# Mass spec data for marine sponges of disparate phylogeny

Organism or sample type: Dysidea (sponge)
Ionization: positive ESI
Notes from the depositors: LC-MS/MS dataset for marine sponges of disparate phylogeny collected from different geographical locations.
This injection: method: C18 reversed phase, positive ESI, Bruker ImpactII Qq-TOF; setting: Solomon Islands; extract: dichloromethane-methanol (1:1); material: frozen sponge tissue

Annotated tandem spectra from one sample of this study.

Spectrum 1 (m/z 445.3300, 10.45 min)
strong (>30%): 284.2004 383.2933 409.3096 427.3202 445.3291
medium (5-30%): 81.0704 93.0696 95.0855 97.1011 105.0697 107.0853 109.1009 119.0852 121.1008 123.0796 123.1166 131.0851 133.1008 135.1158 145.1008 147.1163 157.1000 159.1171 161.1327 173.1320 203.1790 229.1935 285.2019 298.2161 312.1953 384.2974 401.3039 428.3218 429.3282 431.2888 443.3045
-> Ion formula C28H45O4+; adduct and structure open. (p = 0.99).
Fragment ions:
445.3291 precursor
427.3202 C28H43O3+ (loss of H2O)
409.3096 C28H41O2+ (loss of 2 H2O)
401.3039 C26H41O3+ (loss of C2H4O)
383.2933 C26H39O2+ (loss of C2H6O2)
229.1935 C17H25+
203.1790 C15H23+
173.1320 C13H17+
161.1327 C12H17+
159.1171 C12H15+
157.1000 C12H13+
147.1163 C11H15+
145.1008 C11H13+
133.1008 C10H13+
131.0851 C10H11+
123.1166 C9H15+
123.0796 C8H11O+
119.0852 C9H11+
109.1009 C8H13+
107.0853 C8H11+
105.0697 C8H9+
97.1011 C7H13+
95.0855 C7H11+
93.0696 C7H9+
81.0704 C6H9+

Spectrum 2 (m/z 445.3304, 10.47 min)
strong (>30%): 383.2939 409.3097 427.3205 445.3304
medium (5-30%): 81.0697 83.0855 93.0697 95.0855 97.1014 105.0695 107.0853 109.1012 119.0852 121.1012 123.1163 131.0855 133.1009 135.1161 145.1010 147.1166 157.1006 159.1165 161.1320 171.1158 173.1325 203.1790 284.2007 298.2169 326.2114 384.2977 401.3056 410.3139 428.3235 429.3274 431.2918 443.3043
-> Ion formula C28H45O4+; adduct and structure open. (p = 0.99).
Fragment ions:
445.3304 precursor
427.3205 C28H43O3+ (loss of H2O)
409.3097 C28H41O2+ (loss of 2 H2O)
401.3056 C26H41O3+ (loss of C2H4O)
383.2939 C26H39O2+ (loss of C2H6O2)
203.1790 C15H23+
173.1325 C13H17+
171.1158 C13H15+
161.1320 C12H17+
159.1165 C12H15+
157.1006 C12H13+
147.1166 C11H15+
145.1010 C11H13+
133.1009 C10H13+
131.0855 C10H11+
123.1163 C9H15+
119.0852 C9H11+
109.1012 C8H13+
107.0853 C8H11+
105.0695 C8H9+
97.1014 C7H13+
95.0855 C7H11+
93.0697 C7H9+
83.0855 C6H11+
81.0697 C6H9+

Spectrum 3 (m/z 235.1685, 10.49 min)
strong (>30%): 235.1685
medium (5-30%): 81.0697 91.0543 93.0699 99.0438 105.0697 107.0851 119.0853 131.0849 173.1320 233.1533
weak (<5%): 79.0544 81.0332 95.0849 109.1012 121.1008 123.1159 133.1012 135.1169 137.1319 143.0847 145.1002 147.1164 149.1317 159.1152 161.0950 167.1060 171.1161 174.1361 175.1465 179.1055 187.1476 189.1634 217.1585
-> Ion formula C15H23O2+; adduct and structure open. (p = 1.00).
Fragment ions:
235.1685 precursor
217.1585 C15H21O+ (loss of H2O)
189.1634 C14H21+ (loss of CH2O2)
187.1476 C14H19+ (loss of CH4O2)
179.1055 C11H15O2+ (loss of C4H8)
173.1320 C13H17+ (loss of C2H6O2)
171.1161 C13H15+ (loss of C2H8O2)
167.1060 C10H15O2+ (loss of C5H8)
161.0950 C11H13O+ (loss of C4H10O)
149.1317 C11H17+ (loss of C4H6O2)
147.1164 C11H15+ (loss of C4H8O2)
145.1002 C11H13+ (loss of C4H10O2)
137.1319 C10H17+ (loss of C5H6O2)
133.1012 C10H13+ (loss of C5H10O2)
131.0849 C10H11+ (loss of C5H12O2)
123.1159 C9H15+ (loss of C6H8O2)
119.0853 C9H11+ (loss of C6H12O2)
109.1012 C8H13+ (loss of C7H10O2)
107.0851 C8H11+ (loss of C7H12O2)
105.0697 C8H9+ (loss of C7H14O2)
99.0438 C5H7O2+ (loss of C10H16)
95.0849 C7H11+ (loss of C8H12O2)
93.0699 C7H9+ (loss of C8H14O2)
91.0543 C7H7+ (loss of C8H16O2)
81.0697 C6H9+ (loss of C9H14O2)
81.0332 C5H5O+ (loss of C10H18O)
79.0544 C6H7+ (loss of C9H16O2)

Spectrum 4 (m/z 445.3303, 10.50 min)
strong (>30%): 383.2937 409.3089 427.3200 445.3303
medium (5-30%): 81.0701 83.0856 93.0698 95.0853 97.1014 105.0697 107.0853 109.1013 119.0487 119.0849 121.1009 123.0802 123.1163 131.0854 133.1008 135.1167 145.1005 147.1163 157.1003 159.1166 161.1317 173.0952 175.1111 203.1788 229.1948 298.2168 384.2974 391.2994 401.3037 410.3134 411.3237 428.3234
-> Ion formula C28H45O4+; adduct and structure open. (p = 0.99).
Fragment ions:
445.3303 precursor
427.3200 C28H43O3+ (loss of H2O)
409.3089 C28H41O2+ (loss of 2 H2O)
401.3037 C26H41O3+ (loss of C2H4O)
391.2994 C28H39O+ (loss of 3 H2O)
383.2937 C26H39O2+ (loss of C2H6O2)
229.1948 C17H25+
203.1788 C15H23+
175.1111 C12H15O+
173.0952 C12H13O+
161.1317 C12H17+
159.1166 C12H15+
157.1003 C12H13+
147.1163 C11H15+
145.1005 C11H13+
133.1008 C10H13+
131.0854 C10H11+
123.1163 C9H15+
123.0802 C8H11O+
119.0849 C9H11+
119.0487 C8H7O+
109.1013 C8H13+
107.0853 C8H11+
105.0697 C8H9+
97.1014 C7H13+
95.0853 C7H11+
93.0698 C7H9+
83.0856 C6H11+
81.0701 C6H9+

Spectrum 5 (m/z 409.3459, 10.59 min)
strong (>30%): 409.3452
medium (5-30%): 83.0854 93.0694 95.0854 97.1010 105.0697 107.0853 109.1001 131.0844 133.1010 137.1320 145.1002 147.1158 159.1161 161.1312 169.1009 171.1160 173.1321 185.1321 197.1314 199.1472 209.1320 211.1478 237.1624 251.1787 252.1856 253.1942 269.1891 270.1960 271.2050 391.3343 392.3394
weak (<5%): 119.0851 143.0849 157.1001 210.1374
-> Ion formula C29H45O+; adduct and structure open. (p = 0.96).
Fragment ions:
409.3452 precursor
391.3343 C29H43+ (loss of H2O)
271.2050 C19H27O+ (loss of C10H18)
270.1960 C19H26O+•
269.1891 C19H25O+ (loss of C10H20)
253.1942 C19H25+ (loss of C10H20O)
252.1856 C19H24+•
251.1787 C19H23+ (loss of C10H22O)
237.1624 C18H21+ (loss of C11H24O)
211.1478 C16H19+ (loss of C13H26O)
209.1320 C16H17+
199.1472 C15H19+
197.1314 C15H17+
185.1321 C14H17+
173.1321 C13H17+
171.1160 C13H15+
169.1009 C13H13+
159.1161 C12H15+
157.1001 C12H13+
147.1158 C11H15+
145.1002 C11H13+
143.0849 C11H11+
137.1320 C10H17+
133.1010 C10H13+
131.0844 C10H11+
119.0851 C9H11+
109.1001 C8H13+
107.0853 C8H11+
105.0697 C8H9+
97.1010 C7H13+
95.0854 C7H11+
93.0694 C7H9+
83.0854 C6H11+

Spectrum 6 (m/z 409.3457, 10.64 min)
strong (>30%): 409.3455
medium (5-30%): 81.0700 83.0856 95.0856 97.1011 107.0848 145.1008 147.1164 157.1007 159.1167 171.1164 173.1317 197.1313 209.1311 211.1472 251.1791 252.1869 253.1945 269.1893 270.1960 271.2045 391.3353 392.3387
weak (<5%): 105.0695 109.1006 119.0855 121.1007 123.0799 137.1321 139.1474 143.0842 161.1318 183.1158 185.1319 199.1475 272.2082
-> Ion formula C29H45O+; adduct and structure open. Class: Steroids and steroid derivatives. (p = 0.96).
Fragment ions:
409.3455 precursor
391.3353 C29H43+ (loss of H2O)
271.2045 C19H27O+ (loss of C10H18)
269.1893 C19H25O+ (loss of C10H20)
253.1945 C19H25+ (loss of C10H20O)
252.1869 C19H24+•
251.1791 C19H23+ (loss of C10H22O)
211.1472 C16H19+ (loss of C13H26O)
209.1311 C16H17+
199.1475 C15H19+
197.1313 C15H17+
185.1319 C14H17+
183.1158 C14H15+
173.1317 C13H17+
171.1164 C13H15+
161.1318 C12H17+
159.1167 C12H15+
157.1007 C12H13+
147.1164 C11H15+
145.1008 C11H13+
139.1474 C10H19+
137.1321 C10H17+
123.0799 C8H11O+
119.0855 C9H11+
109.1006 C8H13+
107.0848 C8H11+
105.0695 C8H9+
97.1011 C7H13+
95.0856 C7H11+
83.0856 C6H11+
81.0700 C6H9+

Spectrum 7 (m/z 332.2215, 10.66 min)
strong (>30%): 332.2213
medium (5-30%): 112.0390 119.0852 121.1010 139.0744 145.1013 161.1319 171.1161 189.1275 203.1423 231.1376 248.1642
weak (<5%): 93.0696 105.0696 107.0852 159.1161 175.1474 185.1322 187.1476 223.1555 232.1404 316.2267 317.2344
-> Ion formula C20H30NO3+; adduct and structure open. (p = 0.99).
Fragment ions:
332.2213 precursor
248.1642 C15H22NO2+ (loss of C5H8O)
231.1376 C15H19O2+ (loss of C5H11NO)
223.1555 C13H21NO2+•
203.1423 C14H19O+ (loss of C6H11NO2)
189.1275 C13H17O+ (loss of C7H13NO2)
187.1476 C14H19+ (loss of C6H11NO3)
185.1322 C14H17+ (loss of C6H13NO3)
175.1474 C13H19+ (loss of C7H11NO3)
171.1161 C13H15+ (loss of C7H15NO3)
161.1319 C12H17+ (loss of C8H13NO3)
159.1161 C12H15+ (loss of C8H15NO3)
145.1013 C11H13+ (loss of C9H17NO3)
139.0744 C8H11O2+ (loss of C12H19NO)
119.0852 C9H11+
112.0390 C5H6NO2+
107.0852 C8H11+
105.0696 C8H9+
93.0696 C7H9+

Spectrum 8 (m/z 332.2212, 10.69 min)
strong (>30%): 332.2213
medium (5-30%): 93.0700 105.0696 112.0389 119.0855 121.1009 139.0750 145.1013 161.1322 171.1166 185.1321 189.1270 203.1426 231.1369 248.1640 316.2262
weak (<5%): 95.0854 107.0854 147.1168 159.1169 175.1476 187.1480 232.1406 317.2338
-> Ion formula C20H30NO3+; adduct and structure open. (p = 0.99).
Fragment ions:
332.2213 precursor
248.1640 C15H22NO2+ (loss of C5H8O)
231.1369 C15H19O2+ (loss of C5H11NO)
203.1426 C14H19O+ (loss of C6H11NO2)
189.1270 C13H17O+ (loss of C7H13NO2)
187.1480 C14H19+ (loss of C6H11NO3)
185.1321 C14H17+ (loss of C6H13NO3)
175.1476 C13H19+ (loss of C7H11NO3)
171.1166 C13H15+ (loss of C7H15NO3)
161.1322 C12H17+ (loss of C8H13NO3)
159.1169 C12H15+ (loss of C8H15NO3)
147.1168 C11H15+ (loss of C9H15NO3)
145.1013 C11H13+ (loss of C9H17NO3)
139.0750 C8H11O2+ (loss of C12H19NO)
119.0855 C9H11+
112.0389 C5H6NO2+
107.0854 C8H11+
105.0696 C8H9+
95.0854 C7H11+
93.0700 C7H9+

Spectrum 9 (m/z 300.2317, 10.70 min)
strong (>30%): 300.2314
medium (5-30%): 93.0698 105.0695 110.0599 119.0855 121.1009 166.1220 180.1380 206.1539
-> Ion formula C20H30NO+; adduct and structure open. (p = 1.00).
Fragment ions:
300.2314 precursor
206.1539 C13H20NO+ (loss of C7H10)
180.1380 C11H18NO+ (loss of C9H12)
166.1220 C10H16NO+ (loss of C10H14)
119.0855 C9H11+ (loss of C11H19NO)
110.0599 C6H8NO+ (loss of C14H22)
105.0695 C8H9+ (loss of C12H21NO)
93.0698 C7H9+

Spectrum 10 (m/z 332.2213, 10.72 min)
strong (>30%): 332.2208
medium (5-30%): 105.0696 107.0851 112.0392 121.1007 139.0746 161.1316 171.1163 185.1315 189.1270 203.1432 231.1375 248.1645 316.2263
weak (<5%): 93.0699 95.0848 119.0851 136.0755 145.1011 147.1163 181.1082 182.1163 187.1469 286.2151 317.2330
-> Ion formula C20H30NO3+; adduct and structure open. (p = 0.99).
Fragment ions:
332.2208 precursor
286.2151 C19H28NO+ (loss of CH2O2)
248.1645 C15H22NO2+ (loss of C5H8O)
231.1375 C15H19O2+ (loss of C5H11NO)
203.1432 C14H19O+ (loss of C6H11NO2)
189.1270 C13H17O+ (loss of C7H13NO2)
187.1469 C14H19+ (loss of C6H11NO3)
185.1315 C14H17+ (loss of C6H13NO3)
182.1163 C10H16NO2+ (loss of C10H14O)
171.1163 C13H15+ (loss of C7H15NO3)
161.1316 C12H17+ (loss of C8H13NO3)
147.1163 C11H15+ (loss of C9H15NO3)
145.1011 C11H13+ (loss of C9H17NO3)
139.0746 C8H11O2+ (loss of C12H19NO)
136.0755 C8H10NO+ (loss of C12H20O2)
119.0851 C9H11+
112.0392 C5H6NO2+
107.0851 C8H11+
105.0696 C8H9+
95.0848 C7H11+
93.0699 C7H9+

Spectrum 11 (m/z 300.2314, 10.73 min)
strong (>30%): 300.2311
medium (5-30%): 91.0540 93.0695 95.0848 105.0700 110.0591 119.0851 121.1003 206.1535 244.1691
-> Ion formula C20H30NO+; adduct and structure open. (p = 1.00).
Fragment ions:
300.2311 precursor
244.1691 C16H22NO+ (loss of C4H8)
206.1535 C13H20NO+ (loss of C7H10)
119.0851 C9H11+ (loss of C11H19NO)
110.0591 C6H8NO+ (loss of C14H22)
105.0700 C8H9+ (loss of C12H21NO)
95.0848 C7H11+
93.0695 C7H9+
91.0540 C7H7+

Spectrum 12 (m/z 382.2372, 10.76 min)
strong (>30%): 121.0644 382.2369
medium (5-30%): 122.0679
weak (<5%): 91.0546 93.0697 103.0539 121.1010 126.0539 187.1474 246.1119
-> Ion formula C24H32NO3+; adduct and structure open. (p = 0.92).
Fragment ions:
382.2369 precursor
246.1119 C14H16NO3+ (loss of C10H16)
187.1474 C14H19+ (loss of C10H13NO3)
126.0539 C6H8NO2+
121.0644 C8H9O+
103.0539 C8H7+
93.0697 C7H9+
91.0546 C7H7+
